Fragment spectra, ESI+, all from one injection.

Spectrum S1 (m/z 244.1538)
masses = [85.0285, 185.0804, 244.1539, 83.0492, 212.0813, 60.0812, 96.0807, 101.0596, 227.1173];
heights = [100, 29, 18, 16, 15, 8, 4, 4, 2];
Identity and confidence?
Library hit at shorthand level: CAR 5:1 | C12H22NO4 | [M]+. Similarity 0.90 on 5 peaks. RT = 6.4 min.
Peaks: 60.0812 C3H10N+; 83.0492 C5H7O+; 85.0285 C4H5O2+; 101.0596 C5H9O2+; 185.0804 C9H13O4+ loss of C3H9N; 244.1539 C12H22NO4+ precursor

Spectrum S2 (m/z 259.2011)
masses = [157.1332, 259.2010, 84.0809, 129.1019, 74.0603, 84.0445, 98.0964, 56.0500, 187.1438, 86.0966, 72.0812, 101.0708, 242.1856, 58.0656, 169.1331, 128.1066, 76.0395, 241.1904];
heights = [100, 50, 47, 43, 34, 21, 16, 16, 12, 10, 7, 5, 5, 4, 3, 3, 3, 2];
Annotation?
Likely formula C13H26N2O3 ([M+H]+, ion C13H27N2O3+). (p = 0.90). RT = 6.3 min.
Peaks: 56.0500 C3H6N+; 58.0656 C3H8N+; 72.0812 C4H10N+; 74.0603 C3H8NO+; 84.0445 C4H6NO+; 84.0809 C5H10N+; 86.0966 C5H12N+; 98.0964 C6H12N+; 101.0708 C4H9N2O+; 129.1019 C6H13N2O+; 157.1332 C8H17N2O+; 187.1438 C9H19N2O2+ loss of C4H8O; 259.2010 C13H27N2O3+ precursor

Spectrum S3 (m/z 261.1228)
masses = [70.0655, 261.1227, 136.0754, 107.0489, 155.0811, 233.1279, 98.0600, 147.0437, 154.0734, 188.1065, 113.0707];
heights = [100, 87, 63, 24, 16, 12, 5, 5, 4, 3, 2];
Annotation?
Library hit: cyclo(tyrosyl-prolyl); C14H16N2O3; [M+H]+; c1cc(CC2NC(=O)C3CCCN3C2=O)ccc1O. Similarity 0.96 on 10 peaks. RT = 6.2 min.
Peaks: 70.0655 C4H8N+ pyrrolinium (proline/pyrrolidine immonium); 98.0600 C5H8NO+; 107.0489 C7H7O+ hydroxybenzyl; 113.0707 C5H9N2O+; 136.0754 C8H10NO+ tyrosine immonium; 147.0437 C9H7O2+; 155.0811 C7H11N2O2+; 188.1065 C12H14NO+ loss of C2H3NO2; 233.1279 C13H17N2O2+ loss of CO; 261.1227 C14H17N2O3+ precursor

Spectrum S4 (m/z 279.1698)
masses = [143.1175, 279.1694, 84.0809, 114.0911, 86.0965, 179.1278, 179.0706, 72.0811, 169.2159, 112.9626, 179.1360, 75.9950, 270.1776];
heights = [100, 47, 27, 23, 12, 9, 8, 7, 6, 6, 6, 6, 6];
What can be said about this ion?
Ion formula C15H23N2O3+; adduct and structure open. (p = 1.00). RT = 6.3 min.
Peaks: 72.0811 C4H10N+; 84.0809 C5H10N+; 86.0965 C5H12N+; 114.0911 C6H12NO+; 143.1175 C7H15N2O+; 179.0706 C10H11O3+; 279.1694 C15H23N2O3+ precursor

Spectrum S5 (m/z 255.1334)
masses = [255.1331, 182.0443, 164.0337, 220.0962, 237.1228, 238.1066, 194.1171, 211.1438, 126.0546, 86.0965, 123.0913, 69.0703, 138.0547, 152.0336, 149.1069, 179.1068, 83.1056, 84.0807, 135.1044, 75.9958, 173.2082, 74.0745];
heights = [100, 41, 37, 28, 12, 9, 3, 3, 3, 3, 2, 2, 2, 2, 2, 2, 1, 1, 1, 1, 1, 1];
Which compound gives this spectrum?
Ion formula C12H19N2O4+; adduct and structure open. (p = 0.96). RT = 6.2 min.
Peaks: 69.0703 C5H9+; 86.0965 C5H12N+; 123.0913 C7H11N2+; 126.0546 C6H8NO2+; 138.0547 C7H8NO2+; 149.1069 C9H13N2+; 152.0336 C7H6NO3+; 182.0443 C8H8NO4+ loss of C4H11N; 194.1171 C11H16NO2+ loss of CH3NO2; 211.1438 C11H19N2O2+ loss of CO2; 220.0962 C12H14NO3+ loss of H2O + NH3; 237.1228 C12H17N2O3+ loss of H2O; 238.1066 C12H16NO4+ loss of NH3; 255.1331 C12H19N2O4+ precursor

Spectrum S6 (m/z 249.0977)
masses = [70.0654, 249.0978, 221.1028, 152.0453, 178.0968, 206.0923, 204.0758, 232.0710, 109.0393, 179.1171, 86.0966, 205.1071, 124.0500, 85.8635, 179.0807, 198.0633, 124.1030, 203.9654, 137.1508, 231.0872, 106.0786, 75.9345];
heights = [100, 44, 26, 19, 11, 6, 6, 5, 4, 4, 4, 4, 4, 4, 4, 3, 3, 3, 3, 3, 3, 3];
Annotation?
Ion formula C11H13N4O3+; adduct and structure open. (p = 0.98). RT = 6.4 min.
Peaks: 70.0654 C4H8N+; 109.0393 C5H5N2O+; 152.0453 C6H6N3O2+ loss of C5H7NO; 178.0968 C9H12N3O+ loss of C2HNO2; 204.0758 C10H10N3O2+ loss of CH3NO; 206.0923 C10H12N3O2+ loss of HNCO; 221.1028 C10H13N4O2+ loss of CO; 232.0710 C11H10N3O3+ loss of NH3; 249.0978 C11H13N4O3+ precursor

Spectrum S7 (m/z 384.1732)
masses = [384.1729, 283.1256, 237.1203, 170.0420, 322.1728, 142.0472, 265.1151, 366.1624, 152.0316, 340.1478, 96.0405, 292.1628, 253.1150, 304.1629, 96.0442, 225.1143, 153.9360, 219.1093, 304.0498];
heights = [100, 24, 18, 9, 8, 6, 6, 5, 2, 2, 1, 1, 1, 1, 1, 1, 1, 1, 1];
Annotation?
Likely formula C15H27N3O7 ([M+Na]+, ion C15H27N3NaO7+). (p = 0.99). RT = 6.3 min.
Peaks: 142.0472 C4H9NNaO3+; 152.0316 C5H7NNaO3+; 170.0420 C5H9NNaO4+; 237.1203 C10H18N2NaO3+; 265.1151 C11H18N2NaO4+; 283.1256 C11H20N2NaO5+; 322.1728 C14H25N3NaO4+ loss of CH2O3; 340.1478 C13H23N3NaO6+ loss of C2H4O; 366.1624 C15H25N3NaO6+ loss of H2O; 384.1729 C15H27N3NaO7+ precursor

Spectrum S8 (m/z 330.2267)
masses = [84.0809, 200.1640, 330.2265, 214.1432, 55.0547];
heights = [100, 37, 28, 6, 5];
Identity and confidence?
Ion formula C17H32NO5+; adduct and structure open. (p = 0.98). RT = 6.3 min.
Peaks: 55.0547 C4H7+; 84.0809 C5H10N+; 200.1640 C11H22NO2+; 214.1432 C11H20NO3+; 330.2265 C17H32NO5+ precursor

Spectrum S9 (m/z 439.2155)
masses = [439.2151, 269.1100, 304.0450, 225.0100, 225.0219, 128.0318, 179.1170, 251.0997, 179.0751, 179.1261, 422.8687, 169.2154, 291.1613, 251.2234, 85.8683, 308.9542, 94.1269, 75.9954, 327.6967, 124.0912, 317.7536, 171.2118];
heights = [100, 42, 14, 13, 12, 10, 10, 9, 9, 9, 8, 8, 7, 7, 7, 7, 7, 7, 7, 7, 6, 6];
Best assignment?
Unassigned. RT = 6.3 min

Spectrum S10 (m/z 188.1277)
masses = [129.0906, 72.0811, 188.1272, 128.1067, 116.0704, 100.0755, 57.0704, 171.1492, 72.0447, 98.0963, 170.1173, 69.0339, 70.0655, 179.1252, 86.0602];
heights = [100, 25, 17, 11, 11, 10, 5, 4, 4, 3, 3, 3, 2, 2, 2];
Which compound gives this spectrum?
Likely formula C9H17NO3 ([M+H]+, ion C9H18NO3+). (p = 0.72). RT = 6.3 min.
Peaks: 57.0704 C4H9+; 72.0811 C4H10N+; 100.0755 C5H10NO+ loss of C4H8O2; 116.0704 C5H10NO2+ loss of C4H8O; 128.1067 C7H14NO+ loss of C2H4O2; 129.0906 C7H13O2+ loss of C2H5NO; 188.1272 C9H18NO3+ precursor

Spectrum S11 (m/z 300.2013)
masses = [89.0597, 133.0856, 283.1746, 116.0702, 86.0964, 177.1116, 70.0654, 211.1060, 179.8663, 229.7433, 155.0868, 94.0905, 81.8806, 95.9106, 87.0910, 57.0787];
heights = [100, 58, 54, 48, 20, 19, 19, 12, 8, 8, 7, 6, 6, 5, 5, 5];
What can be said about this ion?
Ion formula C12H30NO7+; adduct and structure open. (p = 1.00). RT = 6.3 min.
Peaks: 89.0597 C4H9O2+; 133.0856 C6H13O3+; 283.1746 C12H27O7+ loss of NH3

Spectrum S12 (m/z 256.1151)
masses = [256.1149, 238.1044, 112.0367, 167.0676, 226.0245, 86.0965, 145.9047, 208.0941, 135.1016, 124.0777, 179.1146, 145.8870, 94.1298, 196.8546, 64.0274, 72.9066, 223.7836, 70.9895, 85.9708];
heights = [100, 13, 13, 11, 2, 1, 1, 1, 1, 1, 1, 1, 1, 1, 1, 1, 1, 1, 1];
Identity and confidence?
Likely formula C10H19NO5 ([M+Na]+, ion C10H19NNaO5+). (p = 0.90). RT = 6.2 min.
Chance of each structure for C10H19NO5 [M+Na]+: COC(C(=O)NCCC(=O)O)C(C)(C)CO (0.11); COCC(C)(C)C(O)C(=O)NCCC(=O)O (0.08); CC(O)C(C)(C)C(O)C(=O)NCCC(=O)O (0.04); CC(C)(CCO)C(O)C(=O)NCCC(=O)O (0.04); something else (0.73)
Peaks: 86.0965 C5H12N+; 112.0367 C3H7NNaO2+; 135.1016 C6H15O3+; 167.0676 C7H12NaO3+ loss of C3H7NO2; 208.0941 C9H15NNaO3+ loss of CH4O2; 238.1044 C10H17NNaO4+ loss of H2O; 256.1149 C10H19NNaO5+ precursor

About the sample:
This injection: run type: pooled QC; method: positive ionization, MS/MS, C18 HPLC-HRMS
Dataset: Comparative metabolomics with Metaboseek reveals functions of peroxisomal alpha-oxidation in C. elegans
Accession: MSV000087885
